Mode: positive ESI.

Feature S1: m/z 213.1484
- S, 25-100%: 195.138 [C12H19O2+ (H2O lost)] 159.117 [C12H15+ (3 H2O lost)] 149.133 [C11H17+ (CH2O2 + H2O lost)] 135.117 [C10H15+ (C2H6O3 lost)] 133.101 [C10H13+ (C2H8O3 lost)] 107.086 [C8H11+] 95.086 [C7H11+] 93.070 [C7H9+] 81.070 [C6H9+] 79.055 [C6H7+] 67.055 [C5H7+]
- M, 5-25%: 213.149 [C12H21O3+ (precursor)] 131.086 [C10H11+ (C2H10O3 lost)] 121.101 [C9H13+ (C3H8O3 lost)] 117.070 [C9H9+ (C3H12O3 lost)] 111.081 [C7H11O+] 99.081 [C6H11O+] 97.065 [C6H9O+] 91.054 [C7H7+] 83.086 [C6H11+] 71.086 [C5H11+] 69.070 [C5H9+]
Call: The ion is C12H21O3+. Estimated probability 1.00. Retention time: 7.9 min.

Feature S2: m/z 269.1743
- S, 25-100%: 269.175 [C15H25O4+ (precursor)] 177.128 [C12H17O+ (C3H8O3 lost)] 159.117 [C12H15+] 149.133 [C11H17+] 121.101 [C9H13+] 107.086 [C8H11+] 95.086 [C7H11+] 93.070 [C7H9+] 83.086 [C6H11+] 81.070 [C6H9+] 79.055 [C6H7+] 67.055 [C5H7+]
- M, 5-25%: 195.138 [C12H19O2+ (C3H6O2 lost)] 135.117 [C10H15+] 133.101 [C10H13+] 131.086 [C10H11+] 117.070 [C9H9+] 111.080 [C7H11O+] 97.065 [C6H9O+] 91.054 [C7H7+] 69.070 [C5H9+] 57.034 [C3H5O+]
Call: The ion is C15H25O4+. Estimated probability 1.00. Retention time: 7.9 min.

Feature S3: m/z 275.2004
- S, 25-100%: 275.201 [C18H27O2+ (precursor)] 133.101 [C10H13+]
- M, 5-25%: 257.190 [C18H25O+ (H2O lost)] 185.132 [C14H17+ (C4H10O2 lost)] 173.133 [C13H17+] 159.117 [C12H15+] 147.117 [C11H15+] 145.101 [C11H13+] 131.086 [C10H11+] 121.101 [C9H13+] 119.086 [C9H11+] 107.085 [C8H11+] 105.070 [C8H9+] 95.086 [C7H11+] 93.070 [C7H9+] 91.054 [C7H7+] 81.070 [C6H9+] 67.055 [C5H7+] 55.055 [C4H7+]
- W, 0-5%: 239.179 [C18H23+ (2 H2O lost)] 109.101 [C8H13+] 79.055 [C6H7+]
Call: The ion is C18H27O2+. Estimated probability 1.00. Retention time: 8.0 min.

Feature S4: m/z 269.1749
- S, 25-100%: 269.175 [C15H25O4+ (precursor)] 159.117 [C12H15+] 149.133 [C11H17+] 121.101 [C9H13+] 107.086 [C8H11+] 93.070 [C7H9+] 81.070 [C6H9+] 79.055 [C6H7+] 67.055 [C5H7+]
- M, 5-25%: 195.138 [C12H19O2+ (C3H6O2 lost)] 177.127 [C12H17O+ (C3H8O3 lost)] 135.117 [C10H15+] 133.101 [C10H13+] 131.086 [C10H11+] 117.070 [C9H9+] 111.081 [C7H11O+] 97.065 [C6H9O+] 95.086 [C7H11+] 91.054 [C7H7+] 83.086 [C6H11+] 69.070 [C5H9+] 57.034 [C3H5O+]
Call: The ion is C15H25O4+. Estimated probability 1.00. Retention time: 8.0 min.

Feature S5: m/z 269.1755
- S, 25-100%: 269.175 [C15H25O4+ (precursor)] 177.128 [C12H17O+ (C3H8O3 lost)] 159.117 [C12H15+] 149.133 [C11H17+] 121.101 [C9H13+] 107.086 [C8H11+] 95.086 [C7H11+] 93.070 [C7H9+] 81.070 [C6H9+] 79.055 [C6H7+] 67.055 [C5H7+]
- M, 5-25%: 195.138 [C12H19O2+ (C3H6O2 lost)] 135.117 [C10H15+] 133.101 [C10H13+] 131.086 [C10H11+] 117.070 [C9H9+] 99.080 [C6H11O+] 97.065 [C6H9O+] 91.054 [C7H7+] 83.086 [C6H11+] 69.070 [C5H9+] 57.034 [C3H5O+]
Call: The ion is C15H25O4+. Estimated probability 1.00. Retention time: 8.1 min.

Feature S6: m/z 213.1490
- S, 25-100%: 159.117 [C12H15+ (3 H2O lost)] 149.133 [C11H17+ (CH2O2 + H2O lost)] 135.117 [C10H15+ (C2H6O3 lost)] 133.101 [C10H13+ (C2H8O3 lost)] 107.086 [C8H11+] 95.086 [C7H11+] 93.070 [C7H9+] 81.070 [C6H9+] 79.055 [C6H7+] 67.055 [C5H7+]
- M, 5-25%: 195.138 [C12H19O2+ (H2O lost)] 177.128 [C12H17O+ (2 H2O lost)] 131.086 [C10H11+ (C2H10O3 lost)] 121.101 [C9H13+ (C3H8O3 lost)] 117.070 [C9H9+ (C3H12O3 lost)] 111.081 [C7H11O+] 97.065 [C6H9O+] 91.054 [C7H7+] 85.065 [C5H9O+] 83.086 [C6H11+] 69.070 [C5H9+] 55.055 [C4H7+]
Call: The ion is C12H21O3+. Estimated probability 1.00. Retention time: 8.1 min.

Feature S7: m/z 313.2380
- S, 25-100%: 295.227 [C18H31O3+ (H2O lost)] 277.217 [C18H29O2+ (2 H2O lost)] 165.128 [C11H17O+] 149.133 [C11H17+] 147.117 [C11H15+] 133.101 [C10H13+] 111.081 [C7H11O+] 99.081 [C6H11O+] 95.086 [C7H11+] 93.070 [C7H9+] 83.086 [C6H11+] 81.070 [C6H9+] 71.086 [C5H11+] 67.055 [C5H7+]
- M, 5-25%: 259.206 [C18H27O+ (3 H2O lost)] 179.144 [C12H19O+] 161.133 [C12H17+] 151.112 [C10H15O+] 135.117 [C10H15+] 121.101 [C9H13+] 109.101 [C8H13+] 107.086 [C8H11+]
Call: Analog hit: FA 18:2;O3 | [M+H-H2O]+ | delta +2.0157 | +H2. Ion formula C18H33O4+. Suggests two more hydrogens (a reduced form). Treat the relationship as a lead only. Retention time: 8.1 min.

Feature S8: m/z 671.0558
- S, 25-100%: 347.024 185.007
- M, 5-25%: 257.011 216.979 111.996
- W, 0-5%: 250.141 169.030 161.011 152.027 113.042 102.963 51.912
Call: Unassigned. Retention time: 8.1 min.

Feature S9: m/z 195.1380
- S, 25-100%: 195.138 [C12H19O2+ (precursor)] 159.117 [C12H15+ (2 H2O lost)] 149.133 [C11H17+ (CH2O2 lost)] 135.117 [C10H15+ (C2H4O2 lost)] 133.101 [C10H13+ (C2H6O2 lost)] 107.086 [C8H11+ (C4H8O2 lost)] 95.086 [C7H11+] 93.070 [C7H9+] 91.054 [C7H7+] 81.070 [C6H9+] 79.055 [C6H7+] 67.055 [C5H7+]
- M, 5-25%: 177.128 [C12H17O+ (H2O lost)] 131.086 [C10H11+ (C2H8O2 lost)] 121.101 [C9H13+ (C3H6O2 lost)] 117.070 [C9H9+ (C3H10O2 lost)] 113.042 97.065 [C6H9O+ (C6H10O lost)] 83.086 [C6H11+] 83.049 [C5H7O+] 81.034 [C5H5O+] 69.070 [C5H9+]
Call: The ion is C12H19O2+. Estimated probability 1.00. Retention time: 8.1 min.

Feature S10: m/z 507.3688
- S, 25-100%: 295.227 [C18H31O3+] 277.217 [C18H29O2+] 161.133 [C12H17+] 151.112 [C10H15O+] 147.117 [C11H15+] 135.117 [C10H15+] 133.101 [C10H13+] 131.086 [C10H11+] 125.096 [C8H13O+] 121.101 [C9H13+] 119.086 [C9H11+] 109.101 [C8H13+] 107.086 [C8H11+] 105.070 [C8H9+] 97.101 [C7H13+] 95.086 [C7H11+] 93.070 [C7H9+] 81.070 [C6H9+] 79.055 [C6H7+] 71.086 [C5H11+] 69.070 [C5H9+] 67.055 [C5H7+]
Call: The ion is C30H51O6+. Estimated probability 0.98. Retention time: 8.2 min.

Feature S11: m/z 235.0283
- S, 25-100%: 113.042 [C6H9S+]
- M, 5-25%: 235.028 [C9H15OS3+ (precursor)] 161.009 [C6H9OS2+ (C3H6S lost)] 144.006 142.999 [C6H7S2+ (C3H8OS lost)] 129.037 [C6H9OS+] 112.034 111.026 [C6H7S+] 104.983 [C3H5S2+] 101.042 [C5H9S+] 61.011 [C2H5S+]
- W, 0-5%: 133.014 130.045 121.101 118.999 115.021 99.026 96.057 79.055 73.011 67.055 58.996 [C2H3S+]
Call: The ion is C9H15OS3+. Estimated probability 0.94. Retention time: 8.2 min.
Ranked candidates for C9H14OS3 [M+H]+: Ajoene, C=CCSSC=CC[S+]([O-])CC=C (30%) | other (70%)

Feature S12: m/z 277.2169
- S, 25-100%: 277.217 [C18H29O2+ (precursor)] 93.070 [C7H9+]
- M, 5-25%: 259.206 [C18H27O+ (H2O lost)] 163.112 [C11H15O+] 161.133 [C12H17+] 151.112 [C10H15O+] 149.133 [C11H17+] 147.117 [C11H15+] 135.117 [C10H15+] 133.101 [C10H13+] 121.101 [C9H13+] 119.086 [C9H11+] 109.101 [C8H13+] 107.086 [C8H11+] 105.070 [C8H9+] 95.086 [C7H11+] 91.054 [C7H7+] 83.086 [C6H11+] 81.070 [C6H9+] 79.055 [C6H7+] 69.070 [C5H9+] 67.055 [C5H7+]
Call: The ion is C18H29O2+. Estimated probability 1.00. Retention time: 8.2 min.

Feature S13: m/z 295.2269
- S, 25-100%: 295.227 [C18H31O3+ (precursor)] 277.217 [C18H29O2+ (H2O lost)] 125.096 [C8H13O+] 121.101 [C9H13+] 109.101 [C8H13+] 107.086 [C8H11+] 97.101 [C7H13+] 95.086 [C7H11+] 93.070 [C7H9+] 81.070 [C6H9+] 67.055 [C5H7+]
- M, 5-25%: 151.112 [C10H15O+] 149.133 [C11H17+] 147.117 [C11H15+] 137.096 [C9H13O+] 135.117 [C10H15+] 119.086 [C9H11+] 83.086 [C6H11+] 79.055 [C6H7+] 71.086 [C5H11+] 69.070 [C5H9+] 55.055 [C4H7+]
Call: The ion is C18H31O3+. Estimated probability 1.00. Retention time: 8.3 min.

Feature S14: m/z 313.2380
- S, 25-100%: 295.227 [C18H31O3+ (H2O lost)] 277.217 [C18H29O2+ (2 H2O lost)] 139.112 [C9H15O+] 135.117 [C10H15+] 125.096 [C8H13O+] 121.101 [C9H13+] 109.101 [C8H13+] 107.086 [C8H11+] 97.101 [C7H13+] 95.086 [C7H11+] 93.070 [C7H9+] 81.070 [C6H9+] 69.070 [C5H9+] 67.055 [C5H7+]
- M, 5-25%: 173.118 147.117 [C11H15+] 137.096 [C9H13O+] 123.081 [C8H11O+] 119.086 [C9H11+] 83.086 [C6H11+] 79.055 [C6H7+] 55.055 [C4H7+]
Call: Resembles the [M+H-H2O]+ spectrum of FA 18:2;O3 (m/z 311.2217); the precursor differs by +H2. That gives C18H33O4+. Probably two more hydrogens (a reduced form); the site is not known. The formula is firmer than the structure. Retention time: 8.3 min.

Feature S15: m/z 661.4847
- S, 25-100%: 295.227 [C18H31O3+] 277.217 [C18H29O2+] 195.138 [C12H19O2+] 173.118 [C9H17O3+] 155.107 [C9H15O2+] 109.101 [C8H13+]
- M, 5-25%: 213.149 [C12H21O3+] 189.113 [C9H17O4+] 161.133 [C12H17+] 159.117 [C12H15+] 149.132 [C11H17+] 137.096 [C9H13O+] 135.117 [C10H15+] 133.102 [C10H13+] 119.086 [C9H11+] 113.042 107.086 [C8H11+] 97.101 [C7H13+] 95.086 [C7H11+] 93.070 [C7H9+] 81.070 [C6H9+] 67.055 [C5H7+]
Call: The ion is C36H69O10+. Estimated probability 0.92. Retention time: 8.3 min.

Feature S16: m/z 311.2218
- S, 25-100%: 293.211 [C18H29O3+ (H2O lost)] 275.201 [C18H27O2+ (2 H2O lost)] 133.101 [C10H13+] 125.096 [C8H13O+] 107.086 [C8H11+] 95.086 [C7H11+] 93.070 [C7H9+] 83.086 [C6H11+] 81.070 [C6H9+] 71.086 [C5H11+] 67.055 [C5H7+]
- M, 5-25%: 257.190 [C18H25O+ (3 H2O lost)] 177.128 [C12H17O+] 149.097 [C10H13O+] 131.086 [C10H11+] 121.101 [C9H13+] 119.086 [C9H11+] 109.102 [C8H13+] 105.070 [C8H9+] 97.101 [C7H13+] 91.054 [C7H7+] 85.065 [C5H9O+]
Call: The ion is C18H31O4+. Likely class: Fatty Acyls. Estimated probability 1.00. Retention time: 8.4 min.

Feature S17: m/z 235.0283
- S, 25-100%: 113.042 [C6H9S+]
- M, 5-25%: 235.028 [C9H15OS3+ (precursor)] 161.009 [C6H9OS2+ (C3H6S lost)] 144.006 142.999 [C6H7S2+ (C3H8OS lost)] 130.045 129.037 [C6H9OS+] 121.101 [C9H13+] 112.034 111.026 [C6H7S+] 107.086 [C8H11+] 104.983 [C3H5S2+] 101.042 [C5H9S+] 97.065 [C6H9O+] 93.070 [C7H9+] 79.054 [C6H7+] 73.011 [C3H5S+] 69.070 [C5H9+] 61.011 [C2H5S+] 58.996 [C2H3S+]
- W, 0-5%: 115.021 [C5H7OS+] 67.055 [C5H7+]
Call: The ion is C9H15OS3+. Estimated probability 0.94. Retention time: 8.5 min.
Ranked candidates for C9H14OS3 [M+H]+: Ajoene, C=CCSSC=CC[S+]([O-])CC=C (30%) | other (70%)

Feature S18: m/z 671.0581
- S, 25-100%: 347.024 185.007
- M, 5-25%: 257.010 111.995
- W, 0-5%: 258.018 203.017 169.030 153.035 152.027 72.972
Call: No confident match or formula. Retention time: 8.5 min.

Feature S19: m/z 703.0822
- S, 25-100%: 379.051 347.024 306.993 185.007
- M, 5-25%: 290.044 [C11H11FO8+•] 289.037 257.010 [C10H6FO7+] 217.987 216.979 201.038 153.035 111.995
- W, 0-5%: 400.172 306.959 258.017 241.032 203.017 169.030 [C8H6FO3+] 152.027 144.975 142.036 87.888
Call: C24H28FO21S+ fits the precursor and fragments; [M+H]+ of C24H27FO21S. Structure not assigned. Retention time: 8.5 min.

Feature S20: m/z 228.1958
- S, 25-100%: 193.159 [C13H21O+ (H2O + NH3 lost)] 175.148 [C13H19+ (2 H2O + NH3 lost)] 163.940 109.101 [C8H13+] 97.101 [C7H13+] 95.086 [C7H11+] 83.086 [C6H11+] 81.070 [C6H9+] 67.055 [C5H7+]
- M, 5-25%: 228.196 [C13H26NO2+ (precursor)] 211.169 [C13H23O2+ (NH3 lost)] 186.956 181.951 151.148 [C11H19+ (C2H7NO2 lost)] 147.117 [C11H15+ (C2H11NO2 lost)] 133.101 [C10H13+ (C3H13NO2 lost)] 128.951 119.086 [C9H11+] 111.081 [C7H11O+] 93.070 [C7H9+] 69.070 [C5H9+] 55.055 [C4H7+]
Call: The ion is C13H26NO2+. Likely class: Fatty Acyls. Estimated probability 1.00. Retention time: 8.6 min.

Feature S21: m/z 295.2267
- S, 25-100%: 295.227 [C18H31O3+ (precursor)] 277.217 [C18H29O2+ (H2O lost)] 165.128 [C11H17O+] 133.101 [C10H13+] 111.081 [C7H11O+] 81.070 [C6H9+] 55.018 [C3H3O+]
- M, 5-25%: 151.112 [C10H15O+] 149.133 [C11H17+] 147.117 [C11H15+] 121.101 [C9H13+] 113.096 [C7H13O+] 107.086 [C8H11+] 99.081 [C6H11O+] 95.086 [C7H11+] 93.070 [C7H9+] 91.054 [C7H7+] 85.101 [C6H13+] 83.086 [C6H11+] 71.086 [C5H11+] 67.055 [C5H7+] 55.055 [C4H7+]
Call: The ion is C18H31O3+. Estimated probability 1.00. Retention time: 8.6 min.

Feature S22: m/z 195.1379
- S, 25-100%: 195.138 [C12H19O2+ (precursor)] 159.117 [C12H15+ (2 H2O lost)] 149.133 [C11H17+ (CH2O2 lost)] 135.117 [C10H15+ (C2H4O2 lost)] 133.101 [C10H13+ (C2H6O2 lost)] 113.042 107.086 [C8H11+ (C4H8O2 lost)] 95.086 [C7H11+] 93.070 [C7H9+] 91.054 [C7H7+] 81.070 [C6H9+] 81.034 [C5H5O+] 79.055 [C6H7+] 67.055 [C5H7+]
- M, 5-25%: 177.128 [C12H17O+ (H2O lost)] 131.086 [C10H11+ (C2H8O2 lost)] 121.101 [C9H13+ (C3H6O2 lost)] 121.065 [C8H9O+ (C4H10O lost)] 117.070 [C9H9+ (C3H10O2 lost)] 97.065 [C6H9O+ (C6H10O lost)] 83.049 [C5H7O+] 69.070 [C5H9+]
Call: The ion is C12H19O2+. Estimated probability 1.00. Retention time: 8.6 min.

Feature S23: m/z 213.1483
- S, 25-100%: 195.138 [C12H19O2+ (H2O lost)] 159.117 [C12H15+ (3 H2O lost)] 149.133 [C11H17+ (CH2O2 + H2O lost)] 135.117 [C10H15+ (C2H6O3 lost)] 133.101 [C10H13+ (C2H8O3 lost)] 121.101 [C9H13+ (C3H8O3 lost)] 107.086 [C8H11+] 95.086 [C7H11+] 93.070 [C7H9+] 81.070 [C6H9+] 79.055 [C6H7+] 67.055 [C5H7+]
- M, 5-25%: 177.128 [C12H17O+ (2 H2O lost)] 131.086 [C10H11+ (C2H10O3 lost)] 117.070 [C9H9+ (C3H12O3 lost)] 111.081 [C7H11O+] 97.065 [C6H9O+] 91.054 [C7H7+] 83.086 [C6H11+] 83.049 [C5H7O+] 69.070 [C5H9+] 55.055 [C4H7+]
Call: The ion is C12H21O3+. Estimated probability 1.00. Retention time: 8.6 min.

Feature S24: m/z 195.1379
- S, 25-100%: 195.138 [C12H19O2+ (precursor)] 159.117 [C12H15+ (2 H2O lost)] 149.133 [C11H17+ (CH2O2 lost)] 135.117 [C10H15+ (C2H4O2 lost)] 133.101 [C10H13+ (C2H6O2 lost)] 113.042 107.086 [C8H11+ (C4H8O2 lost)] 95.086 [C7H11+] 93.070 [C7H9+] 81.070 [C6H9+] 81.034 [C5H5O+] 79.055 [C6H7+] 67.055 [C5H7+]
- M, 5-25%: 177.128 [C12H17O+ (H2O lost)] 131.086 [C10H11+ (C2H8O2 lost)] 121.101 [C9H13+ (C3H6O2 lost)] 121.065 [C8H9O+ (C4H10O lost)] 117.070 [C9H9+ (C3H10O2 lost)] 97.065 [C6H9O+ (C6H10O lost)] 91.054 [C7H7+] 83.049 [C5H7O+] 69.070 [C5H9+]
Call: The ion is C12H19O2+. Possibly formed in the source. Estimated probability 1.00. Retention time: 8.7 min.

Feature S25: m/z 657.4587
- S, 25-100%: 311.222 [C18H31O4+] 293.211 [C18H29O3+] 211.133 [C12H19O3+] 193.123 [C12H17O2+] 157.123 [C9H17O2+]
- M, 5-25%: 275.201 [C18H27O2+] 195.138 [C12H19O2+] 189.113 [C9H17O4+] 175.112 [C12H15O+] 173.117 [C9H17O3+] 163.112 [C11H15O+] 155.107 [C9H15O2+] 139.112 [C9H15O+] 125.096 [C8H13O+] 109.101 [C8H13+] 99.081 [C6H11O+] 97.101 [C7H13+] 95.049 [C6H7O+] 83.086 [C6H11+] 81.034 [C5H5O+] 71.086 [C5H11+] 69.070 [C5H9+]
Call: The ion is C36H65O10+. Estimated probability 0.99. Retention time: 8.7 min.

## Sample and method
Acquired on: Q Exactive
Sample: method: reverse phase C18, positive ESI, Q Exactive; material: Onions; extract: methanol-water 1:1
Project: Burger ingredients common human diet
MassIVE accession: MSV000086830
